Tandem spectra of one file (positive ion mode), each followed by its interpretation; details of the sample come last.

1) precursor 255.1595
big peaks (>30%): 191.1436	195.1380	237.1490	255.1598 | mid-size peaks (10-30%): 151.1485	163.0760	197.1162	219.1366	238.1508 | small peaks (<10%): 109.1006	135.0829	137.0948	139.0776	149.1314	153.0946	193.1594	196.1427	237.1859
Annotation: Fragments: 237.1490 C14H21O3+, 195.1380 C12H19O2+, 191.1436 C13H19O+. Ion formula probably C14H23O4+. Confidence 0.86. Elutes at 4.6 min.

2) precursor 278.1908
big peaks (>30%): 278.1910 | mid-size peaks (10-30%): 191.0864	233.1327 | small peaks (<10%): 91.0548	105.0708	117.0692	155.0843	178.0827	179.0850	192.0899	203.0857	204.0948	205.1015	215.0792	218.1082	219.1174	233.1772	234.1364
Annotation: Peaks explained: 233.1327 C18H17+, 191.0864 C15H11+, 117.0692 C9H9+. The ion is C20H24N+. Class: Dibenzocycloheptenes. Confidence 1.00. Elutes at 4.3 min.

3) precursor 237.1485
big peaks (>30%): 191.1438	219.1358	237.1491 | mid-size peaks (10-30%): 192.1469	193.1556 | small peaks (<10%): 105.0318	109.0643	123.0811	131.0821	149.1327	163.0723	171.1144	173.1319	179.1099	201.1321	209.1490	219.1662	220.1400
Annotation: Assigned ions: 191.1438 C13H19O+, 173.1319 C13H17+, 123.0811 C8H11O+. The ion is C14H21O3+. Confidence 0.99. Elutes at 4.5 min.

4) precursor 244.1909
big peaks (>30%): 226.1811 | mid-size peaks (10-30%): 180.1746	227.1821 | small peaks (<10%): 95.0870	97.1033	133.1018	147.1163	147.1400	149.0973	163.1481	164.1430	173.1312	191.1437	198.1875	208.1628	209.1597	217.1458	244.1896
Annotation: Fragment formulas: 226.1811 C13H24NO2+, 180.1746 C12H22N+, 163.1481 C12H19+. Likely formula C13H25NO3 ([M+H]+, ion C13H26NO3+). Confidence 0.94. Elutes at 4.3 min.

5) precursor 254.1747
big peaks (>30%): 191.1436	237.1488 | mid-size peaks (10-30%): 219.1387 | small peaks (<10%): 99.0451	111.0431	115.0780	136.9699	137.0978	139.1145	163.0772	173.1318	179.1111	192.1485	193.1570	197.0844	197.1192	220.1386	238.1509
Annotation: Main product ions: 237.1488 C14H21O3+, 219.1387 C14H19O2+, 193.1570 C13H21O+, 191.1436 C13H19O+, 173.1318 C13H17+, 99.0451 C5H7O2+. The ion is C14H24NO3+. Confidence 0.98. Elutes at 4.5 min.

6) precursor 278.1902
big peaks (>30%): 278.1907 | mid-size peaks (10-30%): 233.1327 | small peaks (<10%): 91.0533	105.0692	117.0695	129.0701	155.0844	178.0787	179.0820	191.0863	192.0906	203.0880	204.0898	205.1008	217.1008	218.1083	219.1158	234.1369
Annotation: Main product ions: 233.1327 C18H17+, 191.0863 C15H11+, 117.0695 C9H9+, 105.0692 C8H9+. The ion is C20H24N+. Class: Dibenzocycloheptenes. Confidence 1.00. Elutes at 4.2 min.

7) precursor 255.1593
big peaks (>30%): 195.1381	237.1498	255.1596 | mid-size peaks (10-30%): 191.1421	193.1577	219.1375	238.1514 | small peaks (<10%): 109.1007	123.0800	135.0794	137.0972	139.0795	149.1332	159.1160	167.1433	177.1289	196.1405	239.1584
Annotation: Peaks explained: 237.1498 C14H21O3+, 195.1381 C12H19O2+. The ion is C14H23O4+. Confidence 0.98. Elutes at 4.6 min.

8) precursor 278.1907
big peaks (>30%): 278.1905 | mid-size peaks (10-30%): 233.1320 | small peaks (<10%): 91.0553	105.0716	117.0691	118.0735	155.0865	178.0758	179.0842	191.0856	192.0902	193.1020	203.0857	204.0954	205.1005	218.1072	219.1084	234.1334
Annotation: Peaks explained: 233.1320 C18H17+, 205.1005 C16H13+, 191.0856 C15H11+, 179.0842 C14H11+, 117.0691 C9H9+, 91.0553 C7H7+. The ion is C20H24N+. Class: Dibenzocycloheptenes. Confidence 1.00. Elutes at 4.2 min.

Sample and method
Instrument: maXis
Run type: blank
Dataset: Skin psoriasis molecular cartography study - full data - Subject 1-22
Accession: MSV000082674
